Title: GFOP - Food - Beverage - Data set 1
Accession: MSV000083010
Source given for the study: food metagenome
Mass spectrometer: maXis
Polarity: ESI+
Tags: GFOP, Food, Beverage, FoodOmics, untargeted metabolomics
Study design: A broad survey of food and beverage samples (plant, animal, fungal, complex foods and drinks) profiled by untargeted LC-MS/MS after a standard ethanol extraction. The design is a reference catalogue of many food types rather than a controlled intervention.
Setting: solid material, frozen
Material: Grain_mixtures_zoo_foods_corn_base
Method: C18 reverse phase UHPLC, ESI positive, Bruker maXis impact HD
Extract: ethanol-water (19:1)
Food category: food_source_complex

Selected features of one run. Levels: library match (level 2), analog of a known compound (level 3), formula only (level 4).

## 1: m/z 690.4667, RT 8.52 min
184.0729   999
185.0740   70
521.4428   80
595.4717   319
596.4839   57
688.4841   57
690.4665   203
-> Not annotated.

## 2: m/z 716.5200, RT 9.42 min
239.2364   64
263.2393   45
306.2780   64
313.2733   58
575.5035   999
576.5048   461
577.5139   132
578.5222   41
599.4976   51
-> PE 34:2, C39H74NO8P, [M+H]+; phosphatidylethanolamine by its class-specific fragments.
Peak formulas, by exact mass: 575.5035 C37H67O4+ | 313.2733 C19H37O3+ | 306.2780 C20H36NO+ | 239.2364 C16H31O+

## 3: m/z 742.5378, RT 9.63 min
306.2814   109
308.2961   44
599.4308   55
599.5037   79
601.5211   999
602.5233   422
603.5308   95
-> Level 3: PE 36:3 | C41H76NO8P | [M+H]+.
Peak formulas, by exact mass: 601.5211 C39H69O4+ | 599.5037 C39H67O4+ | 308.2961 C20H38NO+

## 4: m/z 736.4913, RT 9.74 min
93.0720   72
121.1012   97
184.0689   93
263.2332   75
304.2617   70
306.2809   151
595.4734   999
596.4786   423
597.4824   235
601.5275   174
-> Composition C41H71NO8P+; not identified further.
Peak formulas, by exact mass: 595.4734 C39H63O4+ | 121.1012 C9H13+

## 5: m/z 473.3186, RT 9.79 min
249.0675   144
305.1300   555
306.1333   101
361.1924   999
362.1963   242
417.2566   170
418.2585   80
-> C29H46O3P+; most likely C29H45O3P as [M+H]+. No structure assigned.
Possible structures for C29H45O3P [M+H]+ (probability): CC(C)(C)c1ccc(OP(C)(=O)Oc2ccc(C(C)(C)C)cc2C(C)(C)C)c(C(C)(C)C)c1 0.25 | bis(2,4-ditert-butylphenyl) methyl phosphite, COP(Oc1ccc(C(C)(C)C)cc1C(C)(C)C)Oc1ccc(C(C)(C)C)cc1C(C)(C)C 0.14 | Cc1cc(C(C)(C)C)c(OP(O)Oc2ccc(C(C)(C)C)cc2C(C)(C)C)c(C(C)(C)C)c1 0.11 | other 0.50
Peak formulas, by exact mass: 417.2566 C25H38O3P+ loss of C4H8 | 361.1924 C21H30O3P+ | 305.1300 C17H22O3P+ | 249.0675 C13H14O3P+

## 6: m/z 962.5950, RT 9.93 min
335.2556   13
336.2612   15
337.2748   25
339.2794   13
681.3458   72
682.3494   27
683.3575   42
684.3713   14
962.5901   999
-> Not annotated.

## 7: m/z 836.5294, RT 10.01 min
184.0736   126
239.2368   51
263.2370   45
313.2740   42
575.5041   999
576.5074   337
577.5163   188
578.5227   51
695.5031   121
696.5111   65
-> Not annotated.

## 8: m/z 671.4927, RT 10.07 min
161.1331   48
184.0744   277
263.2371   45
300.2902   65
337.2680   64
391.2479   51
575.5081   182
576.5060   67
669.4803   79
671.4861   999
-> No annotation.

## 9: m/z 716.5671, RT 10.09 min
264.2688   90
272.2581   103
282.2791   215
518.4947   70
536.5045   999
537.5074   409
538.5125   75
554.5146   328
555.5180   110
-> C40H78NO9+; most likely C40H77NO9 as [M+H]+. No structure assigned. Likely class: Sphingolipids.
Peak formulas, by exact mass: 554.5146 C34H68NO4+ | 536.5045 C34H66NO3+ | 518.4947 C34H64NO2+ | 282.2791 C18H36NO+ | 272.2581 C16H34NO2+ | 264.2688 C18H34N+

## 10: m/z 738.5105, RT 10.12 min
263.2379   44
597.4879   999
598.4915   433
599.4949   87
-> [M+H]+ of PE 36:5, C41H72NO8P (rule-based lipid annotation). Only the total of carbons and double bonds is known.
Peak formulas, by exact mass: 597.4879 C39H65O4+ | 263.2379 C18H31O+

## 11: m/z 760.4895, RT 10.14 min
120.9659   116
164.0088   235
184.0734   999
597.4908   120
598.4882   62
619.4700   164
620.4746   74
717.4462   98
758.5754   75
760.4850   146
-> Composition C41H72NNaO8P+; not identified further. Likely class: Glycerophospholipids.
Peak formulas, by exact mass: 760.4850 C41H72NNaO8P+ precursor | 717.4462 C39H67NaO8P+ loss of C2H5N | 164.0088 C2H8NNaO4P+

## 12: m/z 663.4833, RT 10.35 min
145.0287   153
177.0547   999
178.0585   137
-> Composition C39H67O8+; not identified further. Likely class: Cinnamic acids and derivatives.
Peak formulas, by exact mass: 177.0547 C10H9O3+ | 145.0287 C9H5O2+

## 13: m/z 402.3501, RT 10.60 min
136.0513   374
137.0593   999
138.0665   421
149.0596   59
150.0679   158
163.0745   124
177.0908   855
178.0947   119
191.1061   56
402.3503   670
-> Unknown.

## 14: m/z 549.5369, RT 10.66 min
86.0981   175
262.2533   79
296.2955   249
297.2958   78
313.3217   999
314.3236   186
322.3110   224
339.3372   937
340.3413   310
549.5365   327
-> C35H69N2O2+; most likely C35H68N2O2 as [M+H]+. No structure assigned. Likely class: Fatty Acyls.
Possible structures for C35H68N2O2 [M+H]+ (probability): CCCCCCC=CCCCCCCCC(=O)NCCCCCNC(=O)CCCCCCCCCCCCC (in silico) 0.20 | other 0.80
Peak formulas, by exact mass: 549.5365 C35H69N2O2+ precursor | 339.3372 C21H43N2O+ | 322.3110 C21H40NO+ | 313.3217 C19H41N2O+ | 296.2955 C19H38NO+ | 262.2533 C18H32N+

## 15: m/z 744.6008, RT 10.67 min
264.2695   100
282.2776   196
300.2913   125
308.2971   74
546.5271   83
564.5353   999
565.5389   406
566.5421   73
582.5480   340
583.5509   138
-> [M+H]+ of HexCer 36:1;O3, C42H81NO9.
Peak formulas, by exact mass: 582.5480 C36H72NO4+ | 564.5353 C36H70NO3+ | 546.5271 C36H68NO2+ | 264.2695 C18H34N+

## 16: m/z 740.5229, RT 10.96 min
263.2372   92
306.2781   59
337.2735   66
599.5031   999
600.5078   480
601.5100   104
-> PE 36:4, C41H74NO8P, [M+H]+; phosphatidylethanolamine by its class-specific fragments.
Peak formulas, by exact mass: 599.5031 C39H67O4+ | 337.2735 C21H37O3+ | 306.2781 C20H36NO+ | 263.2372 C18H31O+

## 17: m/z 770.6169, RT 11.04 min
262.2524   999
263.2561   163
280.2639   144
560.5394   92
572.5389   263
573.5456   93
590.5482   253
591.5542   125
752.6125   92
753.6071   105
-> [M+H]+ of HexCer 38:2;O3, C44H83NO9.
Peak formulas, by exact mass: 590.5482 C38H72NO3+ | 573.5456 C35H73O5+ | 572.5389 C38H70NO2+ | 560.5394 C37H70NO2+ | 280.2639 C18H34NO+ | 262.2524 C18H32N+

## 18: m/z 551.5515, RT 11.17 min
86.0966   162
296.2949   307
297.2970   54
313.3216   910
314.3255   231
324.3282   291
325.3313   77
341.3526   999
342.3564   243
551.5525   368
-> C35H71N2O2+; most likely C35H70N2O2 as [M+H]+. No structure assigned. Likely class: Fatty Acyls.
Possible structures for C35H70N2O2 [M+H]+ (probability): CCCCCCCCCCCCCCCC(=O)NCCCCCNC(=O)CCCCCCCCCCCCC (in silico) 0.18 | other 0.82
Peak formulas, by exact mass: 551.5525 C35H71N2O2+ precursor | 341.3526 C21H45N2O+ | 313.3216 C19H41N2O+ | 296.2949 C19H38NO+ | 86.0966 C5H12N+

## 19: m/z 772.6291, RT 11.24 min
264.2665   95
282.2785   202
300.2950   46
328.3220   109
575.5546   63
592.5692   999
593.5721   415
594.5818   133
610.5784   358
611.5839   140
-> Composition C44H86NO9+; not identified further.
Peak formulas, by exact mass: 610.5784 C38H76NO4+ | 594.5818 C38H76NO3+ | 592.5692 C38H74NO3+ | 575.5546 C42H71+ | 328.3220 C20H42NO2+ | 282.2785 C18H36NO+

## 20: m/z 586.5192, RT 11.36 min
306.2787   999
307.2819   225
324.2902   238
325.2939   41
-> C38H68NO3+; most likely C38H67NO3 as [M+H]+. No structure assigned. Likely class: Fatty Acyls.
Possible structures for C38H67NO3 [M+H]+ (probability): CCCCCC=CCC=CCCCCCCCC(=O)NCCOC(=O)CCCCCCCC=CCC=CCCCCC (in silico) 0.18 | CCCCCC=CCC=CCCCCCCCC(=O)N(CCO)C(=O)CCCCCCCC=CCC=CCCCCC 0.04 | other 0.78
Peak formulas, by exact mass: 324.2902 C20H38NO2+ | 306.2787 C20H36NO+

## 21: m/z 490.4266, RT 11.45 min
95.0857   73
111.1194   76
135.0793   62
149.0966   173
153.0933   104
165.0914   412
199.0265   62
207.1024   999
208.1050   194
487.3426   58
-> [M+NH4]+ of C31H52O3. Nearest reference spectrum alpha-TOCHOPHERYL ACETATE, CC(=O)Oc1c(C)c(C)c2c(c1C)CCC(C)(CCCC(C)CCCC(C)CCCC(C)C)O2; the fit is partial, so an isomer is as likely. Branching and double-bond position are not determined by this spectrum.
Peak formulas, by exact mass: 207.1024 C12H15O3+ | 165.0914 C10H13O2+ | 149.0966 C10H13O+

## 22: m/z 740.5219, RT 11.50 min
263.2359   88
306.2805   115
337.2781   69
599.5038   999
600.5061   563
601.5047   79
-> [M+H]+ of PE 36:4, C41H74NO8P (rule-based lipid annotation).
Peak formulas, by exact mass: 599.5038 C39H67O4+ | 306.2805 C20H36NO+ | 263.2359 C18H31O+

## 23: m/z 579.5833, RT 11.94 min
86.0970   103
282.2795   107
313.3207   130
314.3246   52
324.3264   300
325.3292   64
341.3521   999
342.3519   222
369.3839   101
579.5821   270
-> C37H75N2O2+; most likely C37H74N2O2 as [M+H]+. No structure assigned. Likely class: Fatty Acyls.
Possible structures for C37H74N2O2 [M+H]+ (probability): CCCCCCCCCCCCCCCC(=O)NCCCCCNC(=O)CCCCCCCCCCCCCCC (in silico) 0.19 | other 0.81
Peak formulas, by exact mass: 579.5821 C37H75N2O2+ precursor | 369.3839 C23H49N2O+ | 341.3521 C21H45N2O+ | 324.3264 C21H42NO+ | 313.3207 C19H41N2O+ | 282.2795 C18H36NO+ | 86.0970 C5H12N+

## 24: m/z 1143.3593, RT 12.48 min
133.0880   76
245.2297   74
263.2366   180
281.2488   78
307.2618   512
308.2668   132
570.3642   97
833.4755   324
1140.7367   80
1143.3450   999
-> Not annotated.

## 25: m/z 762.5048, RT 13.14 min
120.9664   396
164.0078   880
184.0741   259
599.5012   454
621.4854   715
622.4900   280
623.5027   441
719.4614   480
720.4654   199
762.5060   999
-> Composition C41H74NNaO8P+; not identified further.
Peak formulas, by exact mass: 762.5060 C41H74NNaO8P+ precursor | 719.4614 C39H69NaO8P+ loss of C2H5N | 621.4854 C39H66NaO4+ | 164.0078 C2H8NNaO4P+

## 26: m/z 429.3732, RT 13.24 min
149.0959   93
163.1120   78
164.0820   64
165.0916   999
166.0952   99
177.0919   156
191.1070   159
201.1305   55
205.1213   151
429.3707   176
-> Composition C29H49O2+; not identified further.
Possible structures for C29H48O2 [M+H]+ (probability): Cc1c(C)c2c(c(C)c1O)CCC(C)(C=CCC(C)CCCC(C)CCCC(C)C)O2 0.26 | other 0.74
Peak formulas, by exact mass: 429.3707 C29H49O2+ precursor | 191.1070 C12H15O2+ | 177.0919 C11H13O2+ | 165.0916 C10H13O2+ | 163.1120 C11H15O+ | 149.0959 C10H13O+
